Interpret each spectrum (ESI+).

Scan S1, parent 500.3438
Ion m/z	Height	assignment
81.070	8.9	C6H9+
89.060	40.2	C4H9O2+
93.070	7.6	C7H9+
121.101	17.6	C9H13+
133.086	25.1
139.112	34.7	C9H15O+
177.113	6.8	C8H17O4+
183.138	100.0	C11H19O2+
201.149	16.5	C11H21O3+
215.128	6.2	C11H19O4+
245.175	15.0	C13H25O4+
289.202	13.4
333.228	10.5
465.307	12.7	C23H45O9+
-> Ion C23H50NO10+, likely [M+NH4]+ of C23H46O10; structure open. Confidence 0.99. RT 419 s.

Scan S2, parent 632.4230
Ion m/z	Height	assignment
89.060	54.4	C4H9O2+
93.070	8.4	C7H9+
121.101	15.4	C9H13+
133.086	33.5
139.112	26.1	C9H15O+
177.113	9.9	C8H17O4+
183.138	100.0	C11H19O2+
201.149	17.3	C11H21O3+
239.150	9.6	C10H23O6+
245.175	12.4	C13H25O4+
283.176	14.4	C12H27O7+
289.201	7.9	C15H29O5+
333.228	9.6	C17H33O6+
377.255	11.4
-> Ion C29H62NO13+, likely [M+NH4]+ of C29H58O13; structure open. Confidence 0.97. RT 434 s.

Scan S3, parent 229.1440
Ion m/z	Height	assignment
79.055	3.3	C6H7+
81.070	4.7	C6H9+
83.086	9.3	C6H11+
93.070	3.8	C7H9+
97.101	27.0	C7H13+
107.086	9.6	C8H11+
109.101	4.3	C8H13+
125.096	26.0	C8H13O+
135.081	4.2	C9H11O+
151.112	2.3	C10H15O+
153.091	2.9	C9H13O2+
183.117	2.6
197.117	3.3	C11H17O3+
229.144	100.0	precursor
-> Composition C12H21O4+; not identified further. Confidence 1.00. RT 466 s.

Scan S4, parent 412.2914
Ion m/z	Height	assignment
87.044	2.7
89.060	20.0	C4H9O2+
99.044	5.8	C5H7O2+
121.102	2.1
129.091	2.4
133.086	10.9
139.112	4.8	C9H15O+
143.107	2.9
177.113	6.6	C8H17O4+
183.138	100.0	C11H19O2+
201.149	2.0
377.254	3.2
-> Ion C19H42NO8+, likely [M+NH4]+ of C19H38O8; structure open. Confidence 0.94. RT 467 s.

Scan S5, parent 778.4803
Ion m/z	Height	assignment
89.060	44.9	C4H9O2+
97.101	9.6	C7H13+
99.044	7.2	C5H7O2+
125.096	11.3	C8H13O+
133.086	30.1
177.113	8.4	C8H17O4+
197.118	7.9	C11H17O3+
215.128	100.0	C11H19O4+
259.154	42.3	C13H23O5+
303.181	31.3	C15H27O6+
347.207	12.9	C17H31O7+
391.233	9.1	C19H35O8+
435.260	8.9
479.286	6.0
-> Ion C35H72NO17+, likely [M+NH4]+ of C35H68O17; structure open. Confidence 0.97. RT 427 s.
Ranked candidates for C35H68O17 [M+NH4]+: O=C(O)CCCCCCCC(=O)OCCOCCOCCOCCOCCOCCOCCOCCOCCOCCOCCOCCOCCO (in silico): 0.22; not listed: 0.78

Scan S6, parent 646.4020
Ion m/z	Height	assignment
89.060	22.0	C4H9O2+
97.101	6.7	C7H13+
99.044	2.7
107.085	2.2
125.096	7.5	C8H13O+
133.086	13.1
177.112	3.0
197.117	3.7
215.128	100.0	C11H19O4+
241.143	2.6
259.154	17.8	C13H23O5+
303.180	10.5	C15H27O6+
347.206	4.1	C17H31O7+
611.363	2.1
-> Ion C29H60NO14+, likely [M+NH4]+ of C29H56O14; structure open. Confidence 0.99. RT 407 s.
Ranked candidates for C29H56O14 [M+NH4]+: O=C(O)CCCCCCCC(=O)OCCOCCOCCOCCOCCOCCOCCOCCOCCOCCO (in silico): 0.16; not listed: 0.84

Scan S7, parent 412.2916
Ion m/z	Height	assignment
87.044	89.9	C4H7O2+
89.060	49.7	C4H9O2+
99.044	4.0	C5H7O2+
112.112	5.9
133.086	39.2
139.112	3.1
143.107	26.4	C8H15O2+
145.086	4.2	C7H13O3+
151.097	6.8	C6H15O4+
177.113	6.1	C8H17O4+
183.138	64.6	C11H19O2+
201.149	100.0	C11H21O3+
239.150	52.4	C10H23O6+
395.265	5.8	C19H39O8+
-> Ion C19H42NO8+, likely [M+NH4]+ of C19H38O8; structure open. Confidence 0.99. RT 461 s.

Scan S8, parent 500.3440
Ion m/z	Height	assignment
87.044	44.9	C4H7O2+
89.060	75.8	C4H9O2+
99.044	6.8	C5H7O2+
117.091	5.6	C6H13O2+
121.101	4.0	C9H13+
133.086	58.3
139.112	5.8	C9H15O+
143.107	32.4	C8H15O2+
177.113	14.8	C8H17O4+
183.138	100.0	C11H19O2+
195.123	4.8	C8H19O5+
201.149	53.1	C11H21O3+
239.149	9.0	C10H23O6+
327.202	31.2	C14H31O8+
-> Ion C23H50NO10+, likely [M+NH4]+ of C23H46O10; structure open. Confidence 1.00. RT 470 s.

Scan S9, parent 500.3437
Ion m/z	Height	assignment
81.070	10.1	C6H9+
89.060	40.1	C4H9O2+
93.070	10.3	C7H9+
97.065	6.1	C6H9O+
121.101	19.5	C9H13+
133.086	23.4
139.112	39.3	C9H15O+
157.122	5.8	C9H17O2+
177.112	6.3	C8H17O4+
183.138	100.0	C11H19O2+
201.148	16.2	C11H21O3+
245.175	13.4	C13H25O4+
289.201	6.2
465.306	10.8	C23H45O9+
-> Ion C23H50NO10+, likely [M+NH4]+ of C23H46O10; structure open. Confidence 0.99. RT 413 s.

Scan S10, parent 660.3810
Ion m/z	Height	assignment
87.044	4.7	C4H7O2+
89.060	9.8	C4H9O2+
97.101	4.6	C7H13+
103.039	15.5	C4H7O3+
103.075	3.2
125.096	5.6	C8H13O+
133.086	6.2
197.117	2.8
215.128	100.0	C11H19O4+
259.154	15.6	C13H23O5+
303.181	7.4	C15H27O6+
347.207	3.7
-> Ion C29H58NO15+, likely [M+NH4]+ of C29H54O15; structure open. Likely class: Carboxylic acids and derivatives. Confidence 0.99. RT 414 s.
Ranked candidates for C29H54O15 [M+NH4]+: O=C(O)CCCCCCCC(=O)OCCOCCOCCOCCOCCOCCOCCOCCOCCOCC(=O)O (in silico): 0.22; not listed: 0.78

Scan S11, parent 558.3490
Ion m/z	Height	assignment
87.044	9.5	C4H7O2+
89.060	38.7	C4H9O2+
93.070	7.3	C7H9+
107.086	9.5	C8H11+
133.086	20.8
135.117	21.6	C10H15+
148.112	43.8
153.128	17.1	C10H17O+
197.154	57.0	C12H21O2+
215.128	100.0	C11H19O4+
215.164	9.6	C12H23O3+
259.155	15.8	C13H23O5+
259.191	12.3	C14H27O4+
491.286	10.8	C24H43O10+
-> Composition C25H52NO12+; not identified further. Confidence 0.98. RT 454 s.

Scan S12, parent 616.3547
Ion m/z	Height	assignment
87.044	3.3
89.060	6.3	C4H9O2+
97.101	3.8
103.039	11.7	C4H7O3+
103.076	3.4
125.096	4.5	C8H13O+
133.086	4.0
215.128	100.0	C11H19O4+
259.155	12.7	C13H23O5+
303.181	7.5	C15H27O6+
347.207	3.8
523.312	2.0
535.312	2.2
-> Ion C27H54NO14+, likely [M+NH4]+ of C27H50O14; structure open. Likely class: Carboxylic acids and derivatives. Confidence 0.99. RT 412 s.

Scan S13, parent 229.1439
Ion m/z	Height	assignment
79.055	2.8	C6H7+
81.070	2.5	C6H9+
83.086	7.6	C6H11+
93.070	2.3	C7H9+
97.101	23.8	C7H13+
99.044	1.8	C5H7O2+
107.086	8.1	C8H11+
109.101	1.5	C8H13+
125.096	25.4	C8H13O+
135.081	4.4	C9H11O+
153.091	2.6	C9H13O2+
197.117	3.0	C11H17O3+
203.128	1.9	C10H19O4+
229.144	100.0	precursor
-> Composition C12H21O4+; not identified further. Confidence 1.00. RT 431 s.

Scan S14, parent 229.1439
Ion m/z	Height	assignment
79.055	3.2	C6H7+
81.070	3.4	C6H9+
83.086	8.7	C6H11+
93.070	2.4	C7H9+
97.101	25.6	C7H13+
107.086	8.3	C8H11+
109.101	2.6	C8H13+
125.096	26.8	C8H13O+
135.081	4.3	C9H11O+
151.112	2.7	C10H15O+
153.091	2.9	C9H13O2+
179.107	2.1	C11H15O2+
197.118	3.4	C11H17O3+
229.144	100.0	precursor
-> Composition C12H21O4+; not identified further. Confidence 1.00. RT 443 s.

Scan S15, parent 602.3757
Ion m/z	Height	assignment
89.060	21.4	C4H9O2+
97.101	7.0	C7H13+
99.044	3.5
125.096	7.5	C8H13O+
133.086	12.9
177.112	3.7
197.118	5.3	C11H17O3+
215.128	100.0	C11H19O4+
259.155	24.1	C13H23O5+
303.181	20.2	C15H27O6+
347.207	13.1
391.233	6.1
435.259	3.4
567.339	3.1
-> Ion C27H56NO13+, likely [M+NH4]+ of C27H52O13; structure open. Confidence 0.98. RT 408 s.
Ranked candidates for C27H52O13 [M+NH4]+: O=C(O)CCCCCCCC(=O)OCCOCCOCCOCCOCCOCCOCCOCCOCCO (in silico): 0.15; O=C(CCCCCCCC(=O)OCCOCCOCCOCCOCCO)OCCOCCOCCOCCO (in silico): 0.07; not listed: 0.78

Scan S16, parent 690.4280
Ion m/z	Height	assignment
87.044	2.7
89.060	32.9	C4H9O2+
97.101	6.6	C7H13+
99.044	4.4	C5H7O2+
125.096	8.0	C8H13O+
133.086	21.3
177.112	5.4	C8H17O4+
197.118	6.5	C11H17O3+
215.128	100.0	C11H19O4+
241.144	3.8
259.155	28.3	C13H23O5+
303.181	22.4	C15H27O6+
347.207	16.6	C17H31O7+
391.234	6.2
-> Ion C31H64NO15+, likely [M+NH4]+ of C31H60O15; structure open. Confidence 0.97. RT 417 s.
Ranked candidates for C31H60O15 [M+NH4]+: O=C(O)CCCCCCCC(=O)OCCOCCOCCOCCOCCOCCOCCOCCOCCOCCOCCO (in silico): 0.20; not listed: 0.80

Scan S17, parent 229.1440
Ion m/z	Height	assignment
79.055	3.4	C6H7+
81.070	5.1	C6H9+
83.086	11.2	C6H11+
93.070	4.8	C7H9+
95.086	3.4	C7H11+
97.101	24.5	C7H13+
107.086	9.4	C8H11+
109.101	4.6	C8H13+
125.096	26.0	C8H13O+
135.081	4.6	C9H11O+
149.133	5.0	C11H17+
197.118	3.2	C11H17O3+
209.094	4.2
229.144	100.0	precursor
-> Composition C12H21O4+; not identified further. Confidence 1.00. RT 460 s.

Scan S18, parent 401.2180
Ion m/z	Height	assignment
81.070	11.7	C6H9+
83.086	95.4	C6H11+
93.070	13.2	C7H9+
97.101	56.3	C7H13+
107.086	21.4	C8H11+
111.081	46.7	C7H11O+
125.096	73.9	C8H13O+
157.086	19.8	C8H13O3+
175.097	59.8	C8H15O4+
189.112	53.5	C9H17O4+
213.112	35.2	C11H17O4+
227.128	38.3	C12H19O4+
383.206	13.7	C20H31O7+
401.217	100.0	precursor
-> Ion formula probably C20H33O8+. This ion alone may not settle the call. Confidence 0.69. RT 443 s.

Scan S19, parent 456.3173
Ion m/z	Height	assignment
87.044	4.6	C4H7O2+
89.060	26.8	C4H9O2+
97.101	2.5
99.044	6.2	C5H7O2+
121.101	3.8
133.086	24.6
139.112	7.7	C9H15O+
143.107	3.0
177.112	4.6	C8H17O4+
183.138	100.0	C11H19O2+
211.094	2.4
239.149	3.5
389.254	3.9
421.280	2.9
-> Ion C21H46NO9+, likely [M+NH4]+ of C21H42O9; structure open. Likely class: Fatty Acyls. Confidence 0.96. RT 471 s.

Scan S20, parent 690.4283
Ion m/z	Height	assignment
83.086	5.5	C6H11+
89.060	17.8	C4H9O2+
111.081	4.3	C7H11O+
133.086	11.3
157.086	2.4
177.112	3.1
183.102	4.4	C10H15O3+
201.112	4.7	C10H17O4+
215.128	100.0	C11H19O4+
245.139	2.3
-> Ion C31H64NO15+, likely [M+NH4]+ of C31H60O15; structure open. Likely class: Fatty Acyls. Confidence 0.99. RT 449 s.
Ranked candidates for C31H60O15 [M+NH4]+: COC(=O)CCCCCCC(=O)OCCOCCOCCOCCOCCOCCOCCOCCOCCOCCOCCO (in silico): 0.16; not listed: 0.84

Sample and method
Source given for the study: environmental samples
Instrument: Q Exactive
Run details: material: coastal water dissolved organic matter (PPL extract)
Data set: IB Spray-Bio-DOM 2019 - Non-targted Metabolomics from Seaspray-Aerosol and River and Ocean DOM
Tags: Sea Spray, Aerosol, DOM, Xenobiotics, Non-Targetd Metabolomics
